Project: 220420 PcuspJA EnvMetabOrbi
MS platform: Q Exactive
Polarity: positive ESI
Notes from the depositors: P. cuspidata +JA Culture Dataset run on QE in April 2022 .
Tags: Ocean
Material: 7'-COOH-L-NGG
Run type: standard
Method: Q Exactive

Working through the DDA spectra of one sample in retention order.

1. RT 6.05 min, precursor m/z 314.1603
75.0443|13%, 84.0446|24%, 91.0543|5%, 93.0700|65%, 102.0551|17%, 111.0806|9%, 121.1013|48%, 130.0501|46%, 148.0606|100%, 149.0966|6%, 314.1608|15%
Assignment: C15H23NO6, [M+H]+, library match (level 2). SMILES CC(=CCNC(CCC(=O)O)C(=O)O)CCC=C(C)C(=O)O.
Peak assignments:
  75.0443 C3H7O2+
  84.0446 C4H6NO+
  91.0543 C7H7+
  93.0700 C7H9+
  102.0551 C4H8NO2+
  111.0806 C7H11O+
  130.0501 C5H8NO3+
  148.0606 C5H10NO4+ (piece *NC(CCC(=O)O)C(=O)O)
  149.0966 C10H13O+
  314.1608 C15H24NO6+ precursor

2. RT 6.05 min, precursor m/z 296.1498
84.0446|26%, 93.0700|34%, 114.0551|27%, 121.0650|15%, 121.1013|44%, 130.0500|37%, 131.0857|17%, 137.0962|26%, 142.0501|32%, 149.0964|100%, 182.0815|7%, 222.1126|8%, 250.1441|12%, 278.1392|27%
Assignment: The ion is C15H22NO5+.
Peak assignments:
  84.0446 C4H6NO+
  93.0700 C7H9+
  114.0551 C5H8NO2+
  121.0650 C8H9O+
  130.0500 C5H8NO3+
  131.0857 C10H11+
  142.0501 C6H8NO3+
  149.0964 C10H13O+
  182.0815 C9H12NO3+
  222.1126 C12H16NO3+ (C3H6O2 lost)
  250.1441 C14H20NO3+ (CH2O2 lost)
  278.1392 C15H20NO4+ (H2O lost)

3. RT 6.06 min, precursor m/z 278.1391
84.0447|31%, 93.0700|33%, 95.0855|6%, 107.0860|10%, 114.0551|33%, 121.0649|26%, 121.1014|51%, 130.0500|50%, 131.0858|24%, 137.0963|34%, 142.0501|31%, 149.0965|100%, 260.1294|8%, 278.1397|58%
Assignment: The ion is C15H20NO4+.
Peak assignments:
  84.0447 C4H6NO+
  93.0700 C7H9+
  95.0855 C7H11+
  107.0860 C8H11+
  114.0551 C5H8NO2+
  121.0649 C8H9O+
  130.0500 C5H8NO3+
  131.0858 C10H11+
  142.0501 C6H8NO3+
  149.0965 C10H13O+
  260.1294 C15H18NO3+ (H2O lost)
  278.1397 C15H20NO4+ precursor

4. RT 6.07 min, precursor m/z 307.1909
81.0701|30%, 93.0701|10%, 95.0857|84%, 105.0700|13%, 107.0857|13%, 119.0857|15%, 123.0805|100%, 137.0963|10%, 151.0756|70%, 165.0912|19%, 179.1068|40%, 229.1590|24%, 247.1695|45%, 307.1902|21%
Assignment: The ion is C18H27O4+.
Peak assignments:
  81.0701 C6H9+
  93.0701 C7H9+
  95.0857 C7H11+
  105.0700 C8H9+
  107.0857 C8H11+
  119.0857 C9H11+
  123.0805 C8H11O+
  151.0756 C9H11O2+
  165.0912 C10H13O2+
  179.1068 C11H15O2+
  229.1590 C16H21O+ (C2H6O3 lost)
  247.1695 C16H23O2+ (C2H4O2 lost)
  307.1902 C18H27O4+ precursor

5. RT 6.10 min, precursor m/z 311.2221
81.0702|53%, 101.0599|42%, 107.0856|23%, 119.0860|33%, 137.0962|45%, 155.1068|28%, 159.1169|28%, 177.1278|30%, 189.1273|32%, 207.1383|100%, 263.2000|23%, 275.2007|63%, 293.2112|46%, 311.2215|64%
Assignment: The ion is C18H31O4+.
Peak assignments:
  81.0702 C6H9+
  101.0599 C5H9O2+
  107.0856 C8H11+
  119.0860 C9H11+
  155.1068 C9H15O2+
  159.1169 C12H15+
  177.1278 C12H17O+
  207.1383 C13H19O2+
  263.2000 C17H27O2+ (CH4O2 lost)
  275.2007 C18H27O2+ (2 H2O lost)
  293.2112 C18H29O3+ (H2O lost)
  311.2215 C18H31O4+ precursor

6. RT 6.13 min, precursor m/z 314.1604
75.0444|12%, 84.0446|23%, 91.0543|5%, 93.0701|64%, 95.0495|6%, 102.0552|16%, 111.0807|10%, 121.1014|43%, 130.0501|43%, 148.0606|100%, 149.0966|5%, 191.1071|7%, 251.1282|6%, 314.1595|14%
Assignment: C15H23NO6, [M+H]+, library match (level 2). SMILES CC(=CCNC(CCC(=O)O)C(=O)O)CCC=C(C)C(=O)O.
Peak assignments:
  75.0444 C3H7O2+
  84.0446 C4H6NO+
  91.0543 C7H7+
  93.0701 C7H9+
  95.0495 C6H7O+
  102.0552 C4H8NO2+
  111.0807 C7H11O+
  130.0501 C5H8NO3+
  148.0606 C5H10NO4+ (piece *NC(CCC(=O)O)C(=O)O)
  149.0966 C10H13O+
  314.1595 C15H24NO6+ precursor

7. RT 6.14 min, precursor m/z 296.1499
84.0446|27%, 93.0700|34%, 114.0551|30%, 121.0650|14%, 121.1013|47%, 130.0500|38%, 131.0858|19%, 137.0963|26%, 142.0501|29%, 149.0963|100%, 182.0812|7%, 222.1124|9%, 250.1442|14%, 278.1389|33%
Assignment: The ion is C15H22NO5+.
Peak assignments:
  84.0446 C4H6NO+
  93.0700 C7H9+
  114.0551 C5H8NO2+
  121.0650 C8H9O+
  130.0500 C5H8NO3+
  131.0858 C10H11+
  142.0501 C6H8NO3+
  149.0963 C10H13O+
  182.0812 C9H12NO3+
  222.1124 C12H16NO3+ (C3H6O2 lost)
  250.1442 C14H20NO3+ (CH2O2 lost)
  278.1389 C15H20NO4+ (H2O lost)

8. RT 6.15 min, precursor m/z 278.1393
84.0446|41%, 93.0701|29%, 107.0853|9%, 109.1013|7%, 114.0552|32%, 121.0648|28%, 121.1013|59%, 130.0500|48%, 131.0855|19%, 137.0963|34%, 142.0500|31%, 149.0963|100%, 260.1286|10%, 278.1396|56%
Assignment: The ion is C15H20NO4+.
Peak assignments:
  84.0446 C4H6NO+
  93.0701 C7H9+
  107.0853 C8H11+
  109.1013 C8H13+
  114.0552 C5H8NO2+
  121.0648 C8H9O+
  130.0500 C5H8NO3+
  131.0855 C10H11+
  142.0500 C6H8NO3+
  149.0963 C10H13O+
  260.1286 C15H18NO3+ (H2O lost)
  278.1396 C15H20NO4+ precursor

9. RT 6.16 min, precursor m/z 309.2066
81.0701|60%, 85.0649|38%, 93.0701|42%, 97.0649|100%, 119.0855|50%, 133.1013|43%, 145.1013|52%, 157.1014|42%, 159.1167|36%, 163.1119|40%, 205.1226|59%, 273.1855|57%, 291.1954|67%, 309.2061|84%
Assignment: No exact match. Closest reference: Verrucarol, CC1=CC2OC3CC(O)C(C)(C2(CO)CC1)C31CO1 ([M+H]+ 267.1591), shifted by +42.0470 (+C3H6). So [M+H]+ of C18H28O4. The link is tentative.
Peak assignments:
  81.0701 C6H9+
  93.0701 C7H9+
  97.0649 C6H9O+
  119.0855 C9H11+
  133.1013 C10H13+
  145.1013 C11H13+
  157.1014 C12H13+
  159.1167 C12H15+
  163.1119 C11H15O+
  205.1226 C13H17O2+
  273.1855 C18H25O2+ (2 H2O lost)
  291.1954 C18H27O3+ (H2O lost)
  309.2061 C18H29O4+ precursor

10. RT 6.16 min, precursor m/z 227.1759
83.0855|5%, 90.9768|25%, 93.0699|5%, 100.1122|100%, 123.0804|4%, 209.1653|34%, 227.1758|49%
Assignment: The ion is C12H23N2O2+.
Peak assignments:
  83.0855 C6H11+
  93.0699 C7H9+
  100.1122 C6H14N+
  123.0804 C8H11O+
  209.1653 C12H21N2O+ (H2O lost)
  227.1758 C12H23N2O2+ precursor

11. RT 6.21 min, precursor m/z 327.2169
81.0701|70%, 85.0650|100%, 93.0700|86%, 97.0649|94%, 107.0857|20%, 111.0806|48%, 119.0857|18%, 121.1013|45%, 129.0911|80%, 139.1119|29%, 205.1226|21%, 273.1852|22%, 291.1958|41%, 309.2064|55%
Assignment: The ion is C18H31O5+.
Peak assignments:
  81.0701 C6H9+
  85.0650 C5H9O+
  93.0700 C7H9+
  97.0649 C6H9O+
  107.0857 C8H11+
  111.0806 C7H11O+
  119.0857 C9H11+
  129.0911 C7H13O2+
  139.1119 C9H15O+
  273.1852 C18H25O2+ (3 H2O lost)
  291.1958 C18H27O3+ (2 H2O lost)
  309.2064 C18H29O4+ (H2O lost)

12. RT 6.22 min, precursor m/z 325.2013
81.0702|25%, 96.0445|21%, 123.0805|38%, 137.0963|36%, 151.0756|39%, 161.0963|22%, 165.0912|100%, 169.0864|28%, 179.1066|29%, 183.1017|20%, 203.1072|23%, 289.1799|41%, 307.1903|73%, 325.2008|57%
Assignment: The ion is C18H29O5+.
Peak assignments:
  81.0702 C6H9+
  123.0805 C8H11O+
  151.0756 C9H11O2+
  161.0963 C11H13O+
  165.0912 C10H13O2+
  169.0864 C9H13O3+
  179.1066 C11H15O2+
  183.1017 C10H15O3+
  289.1799 C18H25O3+ (2 H2O lost)
  307.1903 C18H27O4+ (H2O lost)
  325.2008 C18H29O5+ precursor

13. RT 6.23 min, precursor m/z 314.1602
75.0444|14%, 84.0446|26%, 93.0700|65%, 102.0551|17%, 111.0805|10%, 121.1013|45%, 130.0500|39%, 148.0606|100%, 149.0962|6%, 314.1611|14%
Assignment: Level 2: C15H23NO6 | [M+H]+ | CC(=CCNC(CCC(=O)O)C(=O)O)CCC=C(C)C(=O)O.
Peak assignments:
  75.0444 C3H7O2+
  84.0446 C4H6NO+
  93.0700 C7H9+
  102.0551 C4H8NO2+
  111.0805 C7H11O+
  130.0500 C5H8NO3+
  148.0606 C5H10NO4+ (piece *NC(CCC(=O)O)C(=O)O)
  149.0962 C10H13O+
  314.1611 C15H24NO6+ precursor

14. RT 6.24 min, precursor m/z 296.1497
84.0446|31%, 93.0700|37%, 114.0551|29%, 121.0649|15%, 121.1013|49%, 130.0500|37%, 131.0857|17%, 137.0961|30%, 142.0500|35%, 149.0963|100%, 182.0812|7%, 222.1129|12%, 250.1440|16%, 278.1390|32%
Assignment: The ion is C15H22NO5+.
Peak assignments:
  84.0446 C4H6NO+
  93.0700 C7H9+
  114.0551 C5H8NO2+
  121.0649 C8H9O+
  130.0500 C5H8NO3+
  131.0857 C10H11+
  142.0500 C6H8NO3+
  149.0963 C10H13O+
  182.0812 C9H12NO3+
  222.1129 C12H16NO3+ (C3H6O2 lost)
  250.1440 C14H20NO3+ (CH2O2 lost)
  278.1390 C15H20NO4+ (H2O lost)

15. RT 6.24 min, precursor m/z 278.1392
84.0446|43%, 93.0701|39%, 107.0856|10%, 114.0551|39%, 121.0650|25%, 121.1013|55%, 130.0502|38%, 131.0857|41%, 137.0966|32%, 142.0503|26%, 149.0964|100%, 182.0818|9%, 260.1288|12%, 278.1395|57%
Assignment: The ion is C15H20NO4+.
Peak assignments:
  84.0446 C4H6NO+
  93.0701 C7H9+
  107.0856 C8H11+
  114.0551 C5H8NO2+
  121.0650 C8H9O+
  130.0502 C5H8NO3+
  131.0857 C10H11+
  142.0503 C6H8NO3+
  149.0964 C10H13O+
  182.0818 C9H12NO3+ (C6H8O lost)
  260.1288 C15H18NO3+ (H2O lost)
  278.1395 C15H20NO4+ precursor

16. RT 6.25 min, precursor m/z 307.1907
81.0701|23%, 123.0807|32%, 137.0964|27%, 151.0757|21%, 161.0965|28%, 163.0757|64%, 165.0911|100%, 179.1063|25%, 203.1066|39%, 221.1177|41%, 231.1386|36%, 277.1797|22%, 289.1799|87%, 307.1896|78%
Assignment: The ion is C18H27O4+.
Peak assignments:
  81.0701 C6H9+
  123.0807 C8H11O+
  151.0757 C9H11O2+
  161.0965 C11H13O+
  163.0757 C10H11O2+
  165.0911 C10H13O2+
  179.1063 C11H15O2+
  203.1066 C13H15O2+
  221.1177 C13H17O3+ (C5H10O lost)
  231.1386 C15H19O2+ (C3H8O2 lost)
  277.1797 C17H25O3+ (CH2O lost)
  289.1799 C18H25O3+ (H2O lost)
  307.1896 C18H27O4+ precursor

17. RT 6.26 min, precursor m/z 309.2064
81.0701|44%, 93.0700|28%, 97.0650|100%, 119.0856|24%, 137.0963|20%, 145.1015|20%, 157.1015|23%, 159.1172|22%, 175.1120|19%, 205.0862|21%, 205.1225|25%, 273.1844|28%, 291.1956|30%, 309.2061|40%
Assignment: The ion is C18H29O4+. Possibly an in-source product of 11.
Peak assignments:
  81.0701 C6H9+
  93.0700 C7H9+
  97.0650 C6H9O+
  119.0856 C9H11+
  145.1015 C11H13+
  157.1015 C12H13+
  159.1172 C12H15+
  175.1120 C12H15O+
  205.1225 C13H17O2+
  273.1844 C18H25O2+ (2 H2O lost)
  291.1956 C18H27O3+ (H2O lost)
  309.2061 C18H29O4+ precursor

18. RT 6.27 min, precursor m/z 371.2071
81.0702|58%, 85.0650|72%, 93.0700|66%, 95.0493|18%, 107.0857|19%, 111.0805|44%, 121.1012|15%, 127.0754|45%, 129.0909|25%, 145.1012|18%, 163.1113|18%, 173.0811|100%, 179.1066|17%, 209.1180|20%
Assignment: Formula only (level 4): ion C19H31O7+; adduct uncertain.
Peak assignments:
  81.0702 C6H9+
  85.0650 C5H9O+
  93.0700 C7H9+
  95.0493 C6H7O+
  107.0857 C8H11+
  111.0805 C7H11O+
  127.0754 C7H11O2+
  129.0909 C7H13O2+
  145.1012 C11H13+
  163.1113 C11H15O+
  173.0811 C8H13O4+
  179.1066 C11H15O2+
  209.1180 C12H17O3+

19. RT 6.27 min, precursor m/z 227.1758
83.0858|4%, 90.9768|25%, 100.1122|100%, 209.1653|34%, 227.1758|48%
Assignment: The ion is C12H23N2O2+.
Peak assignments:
  83.0858 C6H11+
  100.1122 C6H14N+
  209.1653 C12H21N2O+ (H2O lost)
  227.1758 C12H23N2O2+ precursor

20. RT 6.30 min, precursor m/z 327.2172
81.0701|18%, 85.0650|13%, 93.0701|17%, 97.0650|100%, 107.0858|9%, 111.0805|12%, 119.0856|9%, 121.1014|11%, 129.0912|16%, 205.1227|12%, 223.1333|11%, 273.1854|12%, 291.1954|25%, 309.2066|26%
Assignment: The ion is C18H31O5+.
Peak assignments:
  81.0701 C6H9+
  85.0650 C5H9O+
  93.0701 C7H9+
  97.0650 C6H9O+
  107.0858 C8H11+
  111.0805 C7H11O+
  119.0856 C9H11+
  129.0912 C7H13O2+
  223.1333 C13H19O3+
  273.1854 C18H25O2+ (3 H2O lost)
  291.1954 C18H27O3+ (2 H2O lost)
  309.2066 C18H29O4+ (H2O lost)

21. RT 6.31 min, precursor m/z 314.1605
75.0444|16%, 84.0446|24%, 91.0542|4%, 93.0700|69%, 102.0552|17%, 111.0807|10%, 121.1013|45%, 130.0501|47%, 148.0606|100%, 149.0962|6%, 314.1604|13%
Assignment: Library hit: CC(=CCNC(CCC(=O)O)C(=O)O)CCC=C(C)C(=O)O; C15H23NO6; [M+H]+.
Peak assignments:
  75.0444 C3H7O2+
  84.0446 C4H6NO+
  91.0542 C7H7+
  93.0700 C7H9+
  102.0552 C4H8NO2+
  111.0807 C7H11O+
  130.0501 C5H8NO3+
  148.0606 C5H10NO4+ (piece *NC(CCC(=O)O)C(=O)O)
  149.0962 C10H13O+
  314.1604 C15H24NO6+ precursor

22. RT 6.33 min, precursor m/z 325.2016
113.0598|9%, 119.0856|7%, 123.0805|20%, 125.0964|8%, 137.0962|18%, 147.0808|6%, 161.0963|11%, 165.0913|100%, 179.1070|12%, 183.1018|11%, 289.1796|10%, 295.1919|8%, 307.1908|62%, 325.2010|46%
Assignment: The ion is C18H29O5+.
Peak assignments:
  113.0598 C6H9O2+
  119.0856 C9H11+
  123.0805 C8H11O+
  125.0964 C8H13O+
  147.0808 C10H11O+
  161.0963 C11H13O+
  165.0913 C10H13O2+
  179.1070 C11H15O2+
  183.1018 C10H15O3+
  289.1796 C18H25O3+ (2 H2O lost)
  307.1908 C18H27O4+ (H2O lost)
  325.2010 C18H29O5+ precursor

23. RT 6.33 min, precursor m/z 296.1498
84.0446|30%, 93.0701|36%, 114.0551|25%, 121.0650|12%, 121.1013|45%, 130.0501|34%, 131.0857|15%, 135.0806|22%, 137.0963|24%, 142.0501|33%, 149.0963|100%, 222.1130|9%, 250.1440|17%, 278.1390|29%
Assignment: The ion is C15H22NO5+.
Peak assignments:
  84.0446 C4H6NO+
  93.0701 C7H9+
  114.0551 C5H8NO2+
  121.0650 C8H9O+
  130.0501 C5H8NO3+
  131.0857 C10H11+
  135.0806 C9H11O+
  142.0501 C6H8NO3+
  149.0963 C10H13O+
  222.1130 C12H16NO3+ (C3H6O2 lost)
  250.1440 C14H20NO3+ (CH2O2 lost)
  278.1390 C15H20NO4+ (H2O lost)

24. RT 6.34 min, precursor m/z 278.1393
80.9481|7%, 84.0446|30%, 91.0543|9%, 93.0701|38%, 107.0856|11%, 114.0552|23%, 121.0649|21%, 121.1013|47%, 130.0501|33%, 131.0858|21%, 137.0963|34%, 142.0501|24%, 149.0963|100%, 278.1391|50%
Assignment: The ion is C15H20NO4+.
Peak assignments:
  84.0446 C4H6NO+
  91.0543 C7H7+
  93.0701 C7H9+
  107.0856 C8H11+
  114.0552 C5H8NO2+
  121.0649 C8H9O+
  130.0501 C5H8NO3+
  131.0858 C10H11+
  142.0501 C6H8NO3+
  149.0963 C10H13O+
  278.1391 C15H20NO4+ precursor

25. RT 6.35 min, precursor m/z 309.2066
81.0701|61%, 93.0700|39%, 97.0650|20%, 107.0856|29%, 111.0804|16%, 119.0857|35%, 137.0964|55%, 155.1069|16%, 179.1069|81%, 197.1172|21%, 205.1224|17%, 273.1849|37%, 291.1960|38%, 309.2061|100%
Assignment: The ion is C18H29O4+. Co-elutes with 20, which gives this ion as a fragment: possibly formed in the source.
Peak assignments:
  81.0701 C6H9+
  93.0700 C7H9+
  97.0650 C6H9O+
  107.0856 C8H11+
  111.0804 C7H11O+
  119.0857 C9H11+
  155.1069 C9H15O2+
  179.1069 C11H15O2+
  197.1172 C11H17O3+
  205.1224 C13H17O2+
  273.1849 C18H25O2+ (2 H2O lost)
  291.1960 C18H27O3+ (H2O lost)
  309.2061 C18H29O4+ precursor

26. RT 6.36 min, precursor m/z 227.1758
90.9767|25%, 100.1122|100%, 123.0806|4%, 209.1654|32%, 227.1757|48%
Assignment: The ion is C12H23N2O2+.
Peak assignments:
  100.1122 C6H14N+
  123.0806 C8H11O+
  209.1654 C12H21N2O+ (H2O lost)
  227.1757 C12H23N2O2+ precursor

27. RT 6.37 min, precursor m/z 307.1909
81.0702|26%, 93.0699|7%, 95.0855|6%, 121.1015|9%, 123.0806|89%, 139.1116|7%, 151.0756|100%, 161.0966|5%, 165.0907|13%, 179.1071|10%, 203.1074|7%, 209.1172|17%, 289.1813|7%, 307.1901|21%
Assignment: The ion is C18H27O4+.
Peak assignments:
  81.0702 C6H9+
  93.0699 C7H9+
  95.0855 C7H11+
  123.0806 C8H11O+
  139.1116 C9H15O+
  151.0756 C9H11O2+
  161.0966 C11H13O+
  165.0907 C10H13O2+
  179.1071 C11H15O2+
  203.1074 C13H15O2+
  209.1172 C12H17O3+ (C6H10O lost)
  307.1901 C18H27O4+ precursor

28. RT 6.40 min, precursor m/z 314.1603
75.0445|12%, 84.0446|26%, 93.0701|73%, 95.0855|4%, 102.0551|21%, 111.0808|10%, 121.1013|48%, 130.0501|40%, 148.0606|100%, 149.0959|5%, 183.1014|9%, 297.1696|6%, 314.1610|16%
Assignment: [M+H]+ of C15H23NO6; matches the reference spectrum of CC(=CCNC(CCC(=O)O)C(=O)O)CCC=C(C)C(=O)O.
Peak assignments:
  75.0445 C3H7O2+
  84.0446 C4H6NO+
  93.0701 C7H9+
  95.0855 C7H11+
  102.0551 C4H8NO2+
  111.0808 C7H11O+
  130.0501 C5H8NO3+
  148.0606 C5H10NO4+ (piece *NC(CCC(=O)O)C(=O)O)
  149.0959 C10H13O+
  314.1610 C15H24NO6+ precursor

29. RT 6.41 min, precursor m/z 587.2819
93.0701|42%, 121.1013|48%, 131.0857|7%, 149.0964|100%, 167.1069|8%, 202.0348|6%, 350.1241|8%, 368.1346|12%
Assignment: The ion is C27H43N2O12+. This ion alone may not settle the call.
Peak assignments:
  93.0701 C7H9+
  131.0857 C10H11+
  149.0964 C10H13O+
  167.1069 C10H15O2+
  202.0348 C7H8NO6+
  350.1241 C17H20NO7+
  368.1346 C17H22NO8+

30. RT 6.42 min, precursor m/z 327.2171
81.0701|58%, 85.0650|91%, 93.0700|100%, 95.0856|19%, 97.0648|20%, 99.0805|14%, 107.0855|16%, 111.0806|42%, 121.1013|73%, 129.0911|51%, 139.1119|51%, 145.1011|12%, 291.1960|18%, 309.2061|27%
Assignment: The ion is C18H31O5+.
Peak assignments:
  81.0701 C6H9+
  85.0650 C5H9O+
  93.0700 C7H9+
  95.0856 C7H11+
  97.0648 C6H9O+
  99.0805 C6H11O+
  107.0855 C8H11+
  111.0806 C7H11O+
  129.0911 C7H13O2+
  139.1119 C9H15O+
  145.1011 C11H13+
  291.1960 C18H27O3+ (2 H2O lost)
  309.2061 C18H29O4+ (H2O lost)

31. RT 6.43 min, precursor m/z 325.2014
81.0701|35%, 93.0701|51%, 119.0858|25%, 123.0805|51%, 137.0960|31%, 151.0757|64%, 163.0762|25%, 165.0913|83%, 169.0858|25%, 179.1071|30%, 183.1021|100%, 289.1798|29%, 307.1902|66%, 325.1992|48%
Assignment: The ion is C18H29O5+.
Peak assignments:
  81.0701 C6H9+
  93.0701 C7H9+
  119.0858 C9H11+
  123.0805 C8H11O+
  151.0757 C9H11O2+
  163.0762 C10H11O2+
  165.0913 C10H13O2+
  169.0858 C9H13O3+
  179.1071 C11H15O2+
  183.1021 C10H15O3+
  289.1798 C18H25O3+ (2 H2O lost)
  307.1902 C18H27O4+ (H2O lost)
  325.1992 C18H29O5+ precursor

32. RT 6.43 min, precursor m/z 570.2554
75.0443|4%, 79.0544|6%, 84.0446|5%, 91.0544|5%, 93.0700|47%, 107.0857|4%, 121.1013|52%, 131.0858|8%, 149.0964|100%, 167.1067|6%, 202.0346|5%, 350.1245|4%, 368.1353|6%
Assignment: The ion is C27H40NO12+.
Peak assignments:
  75.0443 C3H7O2+
  79.0544 C6H7+
  84.0446 C4H6NO+
  91.0544 C7H7+
  93.0700 C7H9+
  107.0857 C8H11+
  131.0858 C10H11+
  149.0964 C10H13O+
  167.1067 C10H15O2+
  202.0346 C7H8NO6+
  350.1245 C17H20NO7+
  368.1353 C17H22NO8+

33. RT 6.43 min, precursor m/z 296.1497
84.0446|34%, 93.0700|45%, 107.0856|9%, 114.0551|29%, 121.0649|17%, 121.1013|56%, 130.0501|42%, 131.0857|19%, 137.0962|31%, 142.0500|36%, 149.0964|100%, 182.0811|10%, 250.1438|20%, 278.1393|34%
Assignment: The ion is C15H22NO5+.
Peak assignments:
  84.0446 C4H6NO+
  93.0700 C7H9+
  107.0856 C8H11+
  114.0551 C5H8NO2+
  121.0649 C8H9O+
  130.0501 C5H8NO3+
  131.0857 C10H11+
  142.0500 C6H8NO3+
  149.0964 C10H13O+
  182.0811 C9H12NO3+
  250.1438 C14H20NO3+ (CH2O2 lost)
  278.1393 C15H20NO4+ (H2O lost)
